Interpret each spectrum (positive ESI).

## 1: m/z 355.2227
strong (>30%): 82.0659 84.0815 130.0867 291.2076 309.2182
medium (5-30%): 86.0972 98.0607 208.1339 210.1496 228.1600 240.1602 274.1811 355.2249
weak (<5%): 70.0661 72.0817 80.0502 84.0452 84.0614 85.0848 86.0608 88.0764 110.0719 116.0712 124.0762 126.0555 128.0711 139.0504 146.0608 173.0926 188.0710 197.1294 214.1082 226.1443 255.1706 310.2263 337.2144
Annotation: Ion formula probably C18H31N2O5+. This ion alone may not settle the call. Elutes at 11.6 min.
Peak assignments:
  355.2249 C18H31N2O5+ (precursor)
  309.2182 C17H29N2O3+ (loss of CH2O2)
  291.2076 C17H27N2O2+ (loss of CH2O2 + H2O)
  274.1811 C17H24NO2+ (loss of CH7NO3)
  240.1602 C13H22NO3+ (loss of C5H9NO2)
  228.1600 C12H22NO3+ (loss of C6H9NO2)
  210.1496 C12H20NO2+ (loss of C6H11NO3)
  208.1339 C12H18NO2+ (loss of C6H13NO3)
  130.0867 C6H12NO2+
  116.0712 C5H10NO2+
  98.0607 C5H8NO+
  86.0972 C5H12N+
  84.0815 C5H10N+
  82.0659 C5H8N+
  70.0661 C4H8N+

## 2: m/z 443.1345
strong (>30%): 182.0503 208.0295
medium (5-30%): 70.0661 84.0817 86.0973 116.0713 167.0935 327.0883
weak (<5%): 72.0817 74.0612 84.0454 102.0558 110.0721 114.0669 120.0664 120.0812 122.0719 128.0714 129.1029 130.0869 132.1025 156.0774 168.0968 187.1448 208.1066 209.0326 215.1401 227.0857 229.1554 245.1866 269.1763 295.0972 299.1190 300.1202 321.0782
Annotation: Ion C16H23N6O7S+, likely [M+H]+ of C16H22N6O7S; structure open. Elutes at 11.6 min.
Possible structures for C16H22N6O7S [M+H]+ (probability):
  CSc1nc(NC(=O)NC(C(=O)O)C(C)O)c2ncn(C3CC(O)C(CO)O3)c2n1 (in silico) (22%)
  not listed (78%)
Peak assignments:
  327.0883 C11H15N6O4S+ (loss of C5H8O3)
  187.1448 C9H19N2O2+
  182.0503 C6H8N5S+
  167.0935 C7H11N4O+
  116.0713 C5H10NO2+
  86.0973 C5H12N+
  84.0817 C5H10N+
  72.0817 C4H10N+
  70.0661 C4H8N+

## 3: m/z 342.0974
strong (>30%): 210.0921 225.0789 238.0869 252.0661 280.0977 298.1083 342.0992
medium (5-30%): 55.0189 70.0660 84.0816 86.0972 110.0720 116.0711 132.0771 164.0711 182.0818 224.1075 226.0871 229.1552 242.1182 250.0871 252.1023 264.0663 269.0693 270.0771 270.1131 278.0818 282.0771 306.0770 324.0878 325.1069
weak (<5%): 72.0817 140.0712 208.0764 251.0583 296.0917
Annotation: Ion C18H16NO6+, likely [M+H]+ of C18H15NO6; structure open. Elutes at 11.7 min.
Peak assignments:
  342.0992 C18H16NO6+ (precursor)
  324.0878 C18H14NO5+ (loss of H2O)
  306.0770 C18H12NO4+ (loss of 2 H2O)
  298.1083 C17H16NO4+ (loss of CO2)
  282.0771 C16H12NO4+ (loss of C2H4O2)
  280.0977 C17H14NO3+ (loss of CH2O3)
  278.0818 C17H12NO3+ (loss of CH2O2 + H2O)
  270.1131 C16H16NO3+ (loss of C2O3)
  270.0771 C15H12NO4+ (loss of C3H4O2)
  269.0693 C15H11NO4+•
  264.0663 C16H10NO3+ (loss of C2H6O3)
  252.1023 C16H14NO2+ (loss of C2H2O4)
  252.0661 C15H10NO3+ (loss of C3H6O3)
  250.0871 C16H12NO2+ (loss of C2H4O4)
  242.1182 C15H16NO2+ (loss of C3O4)
  238.0869 C15H12NO2+ (loss of C3H4O4)
  226.0871 C14H12NO2+ (loss of C4H4O4)
  225.0789 C14H11NO2+•
  224.1075 C15H14NO+ (loss of C3H2O5)
  210.0921 C14H12NO+ (loss of C4H4O5)
  208.0764 C14H10NO+ (loss of C4H6O5)
  164.0711 C9H10NO2+ (loss of C9H6O4)
  140.0712 C7H10NO2+
  70.0660 C4H8N+
  55.0189 C3H3O+

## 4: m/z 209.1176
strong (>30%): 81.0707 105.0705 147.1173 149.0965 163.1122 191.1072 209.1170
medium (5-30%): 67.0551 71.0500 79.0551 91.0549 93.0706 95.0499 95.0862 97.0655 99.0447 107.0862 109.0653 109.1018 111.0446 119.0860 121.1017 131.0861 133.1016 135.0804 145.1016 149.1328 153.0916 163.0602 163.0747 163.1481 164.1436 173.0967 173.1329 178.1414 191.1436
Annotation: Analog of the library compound (CC(C(=O)O)=C1CCC2(C)CCC(=O)C(C)C2C1=O); mass difference -56.0262, -C3H4O. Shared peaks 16, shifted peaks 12. Formula C12H16O3, [M+H]+. The formula is firmer than the structure. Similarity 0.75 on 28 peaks. Elutes at 11.7 min.
Peak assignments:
  209.1170 C12H17O3+ (precursor)
  191.1072 C12H15O2+ (loss of H2O)
  173.0967 C12H13O+ (loss of 2 H2O)
  163.1122 C11H15O+ (loss of CH2O2)
  149.0965 C10H13O+ (loss of C2H4O2)
  147.1173 C11H15+ (loss of CH2O3)
  145.1016 C11H13+ (loss of CH2O2 + H2O)
  135.0804 C9H11O+ (loss of C3H6O2)
  133.1016 C10H13+ (loss of C2H4O3)
  131.0861 C10H11+ (loss of C2H6O3)
  121.1017 C9H13+ (loss of C3H4O3)
  119.0860 C9H11+ (loss of C3H6O3)
  109.0653 C7H9O+ (loss of C5H8O2)
  107.0862 C8H11+ (loss of C4H6O3)
  105.0705 C8H9+ (loss of C4H8O3)
  97.0655 C6H9O+ (loss of C6H8O2)
  95.0862 C7H11+ (loss of C5H6O3)
  95.0499 C6H7O+ (loss of C6H10O2)
  93.0706 C7H9+ (loss of C5H8O3)
  91.0549 C7H7+ (loss of C5H10O3)
  81.0707 C6H9+ (loss of C6H8O3)
  79.0551 C6H7+ (loss of C6H10O3)
  67.0551 C5H7+ (loss of C7H10O3)

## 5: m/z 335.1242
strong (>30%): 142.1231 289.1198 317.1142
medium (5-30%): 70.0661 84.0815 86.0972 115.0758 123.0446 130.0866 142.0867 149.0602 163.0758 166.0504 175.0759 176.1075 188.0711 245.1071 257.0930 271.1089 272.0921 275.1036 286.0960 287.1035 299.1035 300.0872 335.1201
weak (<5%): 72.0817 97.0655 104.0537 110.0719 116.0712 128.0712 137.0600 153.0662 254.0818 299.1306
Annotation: Ion formula probably C16H19N2O6+. Elutes at 11.7 min.
Peak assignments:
  317.1142 C16H17N2O5+ (loss of H2O)
  300.0872 C16H14NO5+ (loss of H2O + NH3)
  299.1035 C16H15N2O4+ (loss of 2 H2O)
  289.1198 C15H17N2O4+ (loss of CH2O2)
  287.1035 C15H15N2O4+ (loss of CH4O2)
  275.1036 C14H15N2O4+ (loss of C2H4O2)
  272.0921 C15H14NO4+ (loss of CH5NO2)
  271.1089 C15H15N2O3+ (loss of CH2O2 + H2O)
  257.0930 C14H13N2O3+ (loss of C2H6O3)
  254.0818 C15H12NO3+ (loss of CH7NO3)
  188.0711 C11H10NO2+ (loss of C5H9NO4)
  176.1075 C11H14NO+ (loss of C5H5NO5)
  175.0759 C11H11O2+ (loss of C5H8N2O4)
  166.0504 C8H8NO3+ (loss of C8H11NO3)
  163.0758 C10H11O2+ (loss of C6H8N2O4)
  153.0662 C7H9N2O2+ (loss of C9H10O4)
  149.0602 C9H9O2+ (loss of C7H10N2O4)
  142.0867 C7H12NO2+ (loss of C9H7NO4)
  137.0600 C8H9O2+ (loss of C8H10N2O4)
  130.0866 C6H12NO2+
  128.0712 C6H10NO2+
  123.0446 C7H7O2+
  116.0712 C5H10NO2+
  115.0758 C6H11O2+
  86.0972 C5H12N+
  84.0815 C5H10N+
  70.0661 C4H8N+

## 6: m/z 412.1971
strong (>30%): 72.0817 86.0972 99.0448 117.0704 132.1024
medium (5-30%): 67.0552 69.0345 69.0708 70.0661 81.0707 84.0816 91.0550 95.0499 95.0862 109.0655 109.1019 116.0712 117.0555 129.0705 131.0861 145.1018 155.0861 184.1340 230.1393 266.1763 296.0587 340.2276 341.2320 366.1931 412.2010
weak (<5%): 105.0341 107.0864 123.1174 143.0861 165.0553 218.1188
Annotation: Ion formula probably C20H30NO8+. Elutes at 11.7 min.
Peak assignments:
  412.2010 C20H30NO8+ (precursor)
  366.1931 C19H28NO6+ (loss of CH2O2)
  266.1763 C15H24NO3+ (loss of C5H6O5)
  230.1393 C11H20NO4+ (loss of C9H10O4)
  218.1188 C13H16NO2+ (loss of C7H14O6)
  184.1340 C10H18NO2+
  165.0553 C9H9O3+
  155.0861 C12H11+
  145.1018 C11H13+
  143.0861 C11H11+
  132.1024 C6H14NO2+
  131.0861 C10H11+
  129.0705 C10H9+
  123.1174 C9H15+
  117.0704 C9H9+
  117.0555 C5H9O3+
  116.0712 C5H10NO2+
  109.1019 C8H13+
  109.0655 C7H9O+
  107.0864 C8H11+
  105.0341 C7H5O+
  99.0448 C5H7O2+
  95.0862 C7H11+
  95.0499 C6H7O+
  91.0550 C7H7+
  86.0972 C5H12N+
  84.0816 C5H10N+
  81.0707 C6H9+
  72.0817 C4H10N+
  70.0661 C4H8N+
  69.0708 C5H9+
  69.0345 C4H5O+
  67.0552 C5H7+

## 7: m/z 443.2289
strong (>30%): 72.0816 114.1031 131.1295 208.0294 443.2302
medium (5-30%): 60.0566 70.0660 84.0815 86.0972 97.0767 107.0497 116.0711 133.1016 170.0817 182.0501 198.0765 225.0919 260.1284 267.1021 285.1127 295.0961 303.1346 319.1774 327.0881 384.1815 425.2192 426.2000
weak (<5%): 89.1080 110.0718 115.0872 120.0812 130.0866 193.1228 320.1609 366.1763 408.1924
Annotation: Ion C23H31N4O5+, likely [M+H]+ of C23H30N4O5; structure open. Elutes at 11.8 min.
Peak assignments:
  443.2302 C23H31N4O5+ (precursor)
  425.2192 C23H29N4O4+ (loss of H2O)
  408.1924 C23H26N3O4+ (loss of H2O + NH3)
  319.1774 C16H23N4O3+ (loss of C7H8O2)
  303.1346 C16H19N2O4+ (loss of C7H12N2O)
  295.0961 C16H13N3O3+•
  267.1021 C17H15O3+ (loss of C6H16N4O2)
  225.0919 C15H13O2+
  198.0765 C9H12NO4+
  170.0817 C8H12NO3+
  133.1016 C10H13+
  131.1295 C5H15N4+
  130.0866 C6H12NO2+
  116.0711 C5H10NO2+
  114.1031 C5H12N3+
  107.0497 C7H7O+
  97.0767 C5H9N2+
  86.0972 C5H12N+
  84.0815 C5H10N+
  72.0816 C4H10N+
  70.0660 C4H8N+

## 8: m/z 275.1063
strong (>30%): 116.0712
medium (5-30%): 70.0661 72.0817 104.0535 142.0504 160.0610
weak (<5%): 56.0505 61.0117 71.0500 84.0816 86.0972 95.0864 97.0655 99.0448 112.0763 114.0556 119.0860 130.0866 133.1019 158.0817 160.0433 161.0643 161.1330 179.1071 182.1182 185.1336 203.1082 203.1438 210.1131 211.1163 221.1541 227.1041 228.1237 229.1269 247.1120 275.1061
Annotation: Ion C11H19N2O4S+, likely [M+H]+ of C11H18N2O4S; structure open. Elutes at 11.8 min.
Possible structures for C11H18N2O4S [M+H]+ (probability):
  CSCCC(NC=O)C(=O)N1CCCC1C(=O)O (in silico) (23%)
  not listed (77%)
Peak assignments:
  275.1061 C11H19N2O4S+ (precursor)
  160.0610 C6H10NO4+ (loss of C5H9NS)
  158.0817 C7H12NO3+ (loss of C4H7NOS)
  142.0504 C6H8NO3+ (loss of C5H11NOS)
  116.0712 C5H10NO2+ (loss of C6H9NO2S)
  114.0556 C5H8NO2+ (loss of C6H11NO2S)
  104.0535 C4H10NS+ (loss of C7H9NO4)
  72.0817 C4H10N+
  70.0661 C4H8N+

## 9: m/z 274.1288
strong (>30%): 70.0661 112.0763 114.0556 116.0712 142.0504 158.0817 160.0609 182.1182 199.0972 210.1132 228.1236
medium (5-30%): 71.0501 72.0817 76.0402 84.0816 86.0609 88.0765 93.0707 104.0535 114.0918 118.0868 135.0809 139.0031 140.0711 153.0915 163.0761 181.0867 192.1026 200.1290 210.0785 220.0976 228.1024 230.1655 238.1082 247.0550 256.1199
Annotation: Ion C12H20NO6+, likely [M+H]+ of C12H19NO6; structure open. Elutes at 11.8 min.
Peak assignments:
  256.1199 C12H18NO5+ (loss of H2O)
  238.1082 C12H16NO4+ (loss of 2 H2O)
  228.1236 C11H18NO4+ (loss of CH2O2)
  220.0976 C12H14NO3+ (loss of 3 H2O)
  210.1132 C11H16NO3+ (loss of CH2O2 + H2O)
  200.1290 C10H18NO3+ (loss of C2H2O3)
  199.0972 C10H15O4+ (loss of C2H5NO2)
  192.1026 C11H14NO2+ (loss of CH6O4)
  182.1182 C10H16NO2+ (loss of C2H4O4)
  181.0867 C10H13O3+ (loss of C2H7NO3)
  163.0761 C10H11O2+ (loss of C2H9NO4)
  160.0609 C6H10NO4+ (loss of C6H10O2)
  158.0817 C7H12NO3+ (loss of C5H8O3)
  153.0915 C9H13O2+ (loss of C3H7NO4)
  142.0504 C6H8NO3+ (loss of C6H12O3)
  140.0711 C7H10NO2+ (loss of C5H10O4)
  135.0809 C9H11O+ (loss of C3H9NO5)
  118.0868 C5H12NO2+ (loss of C7H8O4)
  116.0712 C5H10NO2+ (loss of C7H10O4)
  114.0918 C6H12NO+ (loss of C6H8O5)
  114.0556 C5H8NO2+ (loss of C7H12O4)
  112.0763 C6H10NO+ (loss of C6H10O5)
  93.0707 C7H9+ (loss of C5H11NO6)
  88.0765 C4H10NO+ (loss of C8H10O5)
  86.0609 C4H8NO+ (loss of C8H12O5)
  84.0816 C5H10N+ (loss of C7H10O6)
  76.0402 C2H6NO2+ (loss of C10H14O4)
  72.0817 C4H10N+
  71.0501 C4H7O+
  70.0661 C4H8N+

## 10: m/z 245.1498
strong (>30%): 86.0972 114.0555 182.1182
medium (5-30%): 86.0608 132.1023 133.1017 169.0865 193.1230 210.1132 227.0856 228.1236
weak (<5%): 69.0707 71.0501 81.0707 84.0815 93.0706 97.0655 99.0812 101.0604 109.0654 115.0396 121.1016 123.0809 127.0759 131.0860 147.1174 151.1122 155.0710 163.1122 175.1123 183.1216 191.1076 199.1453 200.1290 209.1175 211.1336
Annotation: Ion C11H21N2O4+, likely [M+H]+ of C11H20N2O4; structure open. Elutes at 11.8 min.
Possible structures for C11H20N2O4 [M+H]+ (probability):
  CC(C)CC(NC(=O)CCCC(N)=O)C(=O)O (in silico) (11%)
  CCC(C)C(NC(=O)CCCC(N)=O)C(=O)O (in silico) (7%)
  not listed (82%)
Peak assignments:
  228.1236 C11H18NO4+ (loss of NH3)
  210.1132 C11H16NO3+ (loss of H2O + NH3)
  182.1182 C10H16NO2+ (loss of CH5NO2)
  169.0865 C9H13O3+ (loss of C2H8N2O)
  151.1122 C10H15O+ (loss of CH6N2O3)
  133.1017 C10H13+ (loss of CH8N2O4)
  132.1023 C6H14NO2+ (loss of C5H7NO2)
  114.0555 C5H8NO2+ (loss of C6H13NO2)
  86.0972 C5H12N+ (loss of C6H9NO4)
  86.0608 C4H8NO+ (loss of C7H13NO3)

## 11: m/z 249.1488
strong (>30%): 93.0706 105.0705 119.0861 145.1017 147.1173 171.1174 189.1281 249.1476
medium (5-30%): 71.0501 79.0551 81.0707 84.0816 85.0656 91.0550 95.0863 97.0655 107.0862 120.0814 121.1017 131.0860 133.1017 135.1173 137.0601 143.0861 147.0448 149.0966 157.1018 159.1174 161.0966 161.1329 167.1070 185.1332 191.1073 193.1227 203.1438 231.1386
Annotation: Unassigned. Elutes at 11.8 min.

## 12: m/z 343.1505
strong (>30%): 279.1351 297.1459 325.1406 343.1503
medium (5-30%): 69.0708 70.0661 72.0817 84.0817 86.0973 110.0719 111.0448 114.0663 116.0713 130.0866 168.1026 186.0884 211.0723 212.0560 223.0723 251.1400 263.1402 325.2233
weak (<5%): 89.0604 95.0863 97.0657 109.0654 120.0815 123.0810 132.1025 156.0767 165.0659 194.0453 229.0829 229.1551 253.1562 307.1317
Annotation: Ion C15H23N2O7+, likely [M+H]+ of C15H22N2O7; structure open. Elutes at 11.8 min.
Peak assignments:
  343.1503 C15H23N2O7+ (precursor)
  325.1406 C15H21N2O6+ (loss of H2O)
  307.1317 C15H19N2O5+ (loss of 2 H2O)
  297.1459 C14H21N2O5+ (loss of CH2O2)
  279.1351 C14H19N2O4+ (loss of CH2O2 + H2O)
  263.1402 C14H19N2O3+ (loss of CH4O4)
  253.1562 C13H21N2O3+ (loss of C2H2O4)
  251.1400 C13H19N2O3+ (loss of C2H4O4)
  229.1551 C11H21N2O3+ (loss of C4H2O4)
  229.0829 C9H13N2O5+ (loss of C6H10O2)
  223.0723 C10H11N2O4+ (loss of C5H12O3)
  212.0560 C9H10NO5+ (loss of C6H13NO2)
  211.0723 C9H11N2O4+ (loss of C6H12O3)
  194.0453 C9H8NO4+ (loss of C6H15NO3)
  168.1026 C9H14NO2+ (loss of C6H9NO5)
  165.0659 C8H9N2O2+ (loss of C7H14O5)
  132.1025 C6H14NO2+
  130.0866 C6H12NO2+
  123.0810 C8H11O+
  120.0815 C8H10N+
  116.0713 C5H10NO2+
  111.0448 C6H7O2+
  109.0654 C7H9O+
  97.0657 C6H9O+
  95.0863 C7H11+
  89.0604 C4H9O2+
  86.0973 C5H12N+
  84.0817 C5H10N+
  72.0817 C4H10N+
  70.0661 C4H8N+
  69.0708 C5H9+

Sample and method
Organism: Mus musculus
Acquired on: Q-Exactive
Study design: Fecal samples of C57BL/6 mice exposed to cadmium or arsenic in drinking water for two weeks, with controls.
Sample: method: nanoLC Q-Exactive positive DDA; time: 2 weeks exposure; medium: drinking water; strain: C57BL/6; material: feces
Project: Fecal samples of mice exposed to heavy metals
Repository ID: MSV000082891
